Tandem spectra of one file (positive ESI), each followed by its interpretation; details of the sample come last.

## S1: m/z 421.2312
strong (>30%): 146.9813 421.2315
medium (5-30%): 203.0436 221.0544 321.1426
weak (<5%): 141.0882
Ion C18H39NaO7P+, likely [M+Na]+ of C18H39O7P; structure open. Class: Organic phosphoric acids and derivatives. Confidence 1.00. Retention time: 10.4 min.
Annotated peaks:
  141.0882: C6H14NaO2+
  146.9813: C2H5NaO4P+
  203.0436: C6H13NaO4P+
  221.0544: C6H15NaO5P+
  321.1426: C12H27NaO6P+
  421.2315: C18H39NaO7P+ precursor
Ranked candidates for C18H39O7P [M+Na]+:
  Tri(butoxyethyl)phosphate, CCCCOCCOP(=O)(OCCOCCCC)OCCOCCCC: 17%
  something else: 83%

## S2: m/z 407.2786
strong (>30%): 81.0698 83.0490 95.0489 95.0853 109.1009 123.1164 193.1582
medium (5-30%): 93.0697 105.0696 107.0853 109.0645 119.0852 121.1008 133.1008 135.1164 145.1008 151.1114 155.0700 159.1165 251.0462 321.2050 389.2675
The ion is C24H39O5+. Confidence 1.00. Retention time: 10.2 min.
Annotated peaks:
  81.0698: C6H9+
  83.0490: C5H7O+
  93.0697: C7H9+
  95.0489: C6H7O+
  95.0853: C7H11+
  105.0696: C8H9+
  107.0853: C8H11+
  109.0645: C7H9O+
  109.1009: C8H13+
  119.0852: C9H11+
  123.1164: C9H15+
  135.1164: C10H15+
  151.1114: C10H15O+
  155.0700: C8H11O3+
  193.1582: C13H21O+
  321.2050: C19H29O4+ loss of C5H10O
  389.2675: C24H37O4+ loss of H2O

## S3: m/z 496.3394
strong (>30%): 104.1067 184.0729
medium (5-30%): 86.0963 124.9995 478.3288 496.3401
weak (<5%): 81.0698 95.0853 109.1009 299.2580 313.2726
Lipid: LPC 16:0 (C24H50NO7P, [M+H]+). The spectrum gives chain length, not branching or attachment site. Retention time: 10.2 min.
Annotated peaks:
  86.0963: C5H12N+
  104.1067: C5H14NO+
  124.9995: C2H6O4P+
  184.0729: C5H15NO4P+
  478.3288: C24H49NO6P+ loss of H2O
  496.3401: C24H51NO7P+ precursor

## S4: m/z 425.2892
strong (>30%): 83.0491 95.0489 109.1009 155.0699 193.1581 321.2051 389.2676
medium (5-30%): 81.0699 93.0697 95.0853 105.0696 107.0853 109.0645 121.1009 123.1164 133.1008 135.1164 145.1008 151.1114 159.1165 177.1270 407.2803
The ion is C24H41O6+. Confidence 1.00. Retention time: 10.2 min.
Annotated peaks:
  81.0699: C6H9+
  83.0491: C5H7O+
  93.0697: C7H9+
  95.0489: C6H7O+
  95.0853: C7H11+
  105.0696: C8H9+
  107.0853: C8H11+
  109.0645: C7H9O+
  109.1009: C8H13+
  123.1164: C9H15+
  135.1164: C10H15+
  151.1114: C10H15O+
  155.0699: C8H11O3+
  177.1270: C12H17O+
  193.1581: C13H21O+
  321.2051: C19H29O4+
  389.2676: C24H37O4+ loss of 2 H2O

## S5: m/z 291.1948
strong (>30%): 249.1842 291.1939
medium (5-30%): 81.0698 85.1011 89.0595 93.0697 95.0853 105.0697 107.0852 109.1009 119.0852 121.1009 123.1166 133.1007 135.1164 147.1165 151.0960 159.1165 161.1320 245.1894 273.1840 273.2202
The ion is C18H27O3+. Confidence 0.99. Retention time: 10.1 min.
Annotated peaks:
  81.0698: C6H9+
  85.1011: C6H13+
  93.0697: C7H9+
  95.0853: C7H11+
  105.0697: C8H9+
  107.0852: C8H11+
  109.1009: C8H13+
  119.0852: C9H11+
  123.1166: C9H15+
  135.1164: C10H15+
  147.1165: C11H15+
  161.1320: C12H17+
  245.1894: C17H25O+ loss of CH2O2
  249.1842: C16H25O2+ loss of C2H2O
  273.1840: C18H25O2+ loss of H2O
  291.1939: C18H27O3+ precursor

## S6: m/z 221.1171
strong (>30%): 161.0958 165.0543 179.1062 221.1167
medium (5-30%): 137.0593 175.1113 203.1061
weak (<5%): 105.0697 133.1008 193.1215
The ion is C13H17O3+. Confidence 1.00. Retention time: 10.3 min.
Annotated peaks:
  137.0593: C8H9O2+ loss of C5H8O
  161.0958: C11H13O+ loss of C2H4O2
  165.0543: C9H9O3+ loss of C4H8
  175.1113: C12H15O+ loss of CH2O2
  179.1062: C11H15O2+ loss of C2H2O
  193.1215: C12H17O2+ loss of CO
  203.1061: C13H15O2+ loss of H2O
  221.1167: C13H17O3+ precursor

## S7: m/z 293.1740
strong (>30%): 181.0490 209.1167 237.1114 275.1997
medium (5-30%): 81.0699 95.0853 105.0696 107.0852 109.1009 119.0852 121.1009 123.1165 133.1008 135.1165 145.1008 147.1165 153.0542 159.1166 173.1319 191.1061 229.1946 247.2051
The ion is C17H25O4+. Confidence 1.00. Retention time: 10.1 min.
Annotated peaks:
  81.0699: C6H9+
  95.0853: C7H11+
  105.0696: C8H9+
  107.0852: C8H11+
  109.1009: C8H13+
  119.0852: C9H11+
  123.1165: C9H15+
  135.1165: C10H15+
  147.1165: C11H15+
  153.0542: C8H9O3+
  173.1319: C13H17+
  181.0490: C9H9O4+
  191.1061: C12H15O2+
  209.1167: C12H17O3+ loss of C5H8O
  237.1114: C13H17O4+ loss of C4H8

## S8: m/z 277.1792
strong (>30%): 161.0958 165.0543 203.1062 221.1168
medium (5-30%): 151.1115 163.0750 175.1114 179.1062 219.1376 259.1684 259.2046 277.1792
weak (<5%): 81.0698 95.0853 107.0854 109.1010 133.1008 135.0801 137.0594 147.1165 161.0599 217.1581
The ion is C17H25O3+. Confidence 1.00. Retention time: 10.3 min.
Annotated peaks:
  95.0853: C7H11+
  109.1010: C8H13+
  137.0594: C8H9O2+
  151.1115: C10H15O+
  161.0599: C10H9O2+
  161.0958: C11H13O+
  163.0750: C10H11O2+
  165.0543: C9H9O3+
  175.1114: C12H15O+
  179.1062: C11H15O2+ loss of C6H10O
  203.1062: C13H15O2+ loss of C4H10O
  219.1376: C14H19O2+ loss of C3H6O
  221.1168: C13H17O3+ loss of C4H8
  259.1684: C17H23O2+ loss of H2O
  277.1792: C17H25O3+ precursor

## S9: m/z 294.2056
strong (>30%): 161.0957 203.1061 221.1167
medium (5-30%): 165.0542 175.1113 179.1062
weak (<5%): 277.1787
The ion is C17H28NO3+. Class: Benzene and substituted derivatives. Confidence 1.00. Retention time: 10.3 min.
Annotated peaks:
  161.0957: C11H13O+
  165.0542: C9H9O3+
  175.1113: C12H15O+
  179.1062: C11H15O2+
  221.1167: C13H17O3+ loss of C4H11N

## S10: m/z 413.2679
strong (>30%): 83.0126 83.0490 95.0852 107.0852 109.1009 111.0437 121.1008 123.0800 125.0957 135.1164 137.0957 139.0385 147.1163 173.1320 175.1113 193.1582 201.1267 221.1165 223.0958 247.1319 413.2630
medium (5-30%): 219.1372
Not annotated. Retention time: 10.6 min.

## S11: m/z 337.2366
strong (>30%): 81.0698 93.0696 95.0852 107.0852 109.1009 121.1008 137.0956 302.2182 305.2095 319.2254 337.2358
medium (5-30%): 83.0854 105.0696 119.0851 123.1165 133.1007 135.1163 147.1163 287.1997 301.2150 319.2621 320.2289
The ion is C20H33O4+. Confidence 1.00. Retention time: 10.5 min.
Annotated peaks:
  81.0698: C6H9+
  83.0854: C6H11+
  93.0696: C7H9+
  95.0852: C7H11+
  105.0696: C8H9+
  107.0852: C8H11+
  109.1009: C8H13+
  119.0851: C9H11+
  123.1165: C9H15+
  135.1163: C10H15+
  137.0956: C9H13O+
  147.1163: C11H15+
  287.1997: C19H27O2+ loss of CH6O2
  301.2150: C20H29O2+ loss of 2 H2O
  305.2095: C19H29O3+ loss of CH4O
  319.2254: C20H31O3+ loss of H2O
  337.2358: C20H33O4+ precursor

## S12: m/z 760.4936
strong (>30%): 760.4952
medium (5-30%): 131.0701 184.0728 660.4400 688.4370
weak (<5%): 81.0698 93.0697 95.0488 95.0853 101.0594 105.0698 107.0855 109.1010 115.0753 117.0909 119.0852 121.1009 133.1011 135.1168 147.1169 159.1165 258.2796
Unassigned. Retention time: 10.1 min.
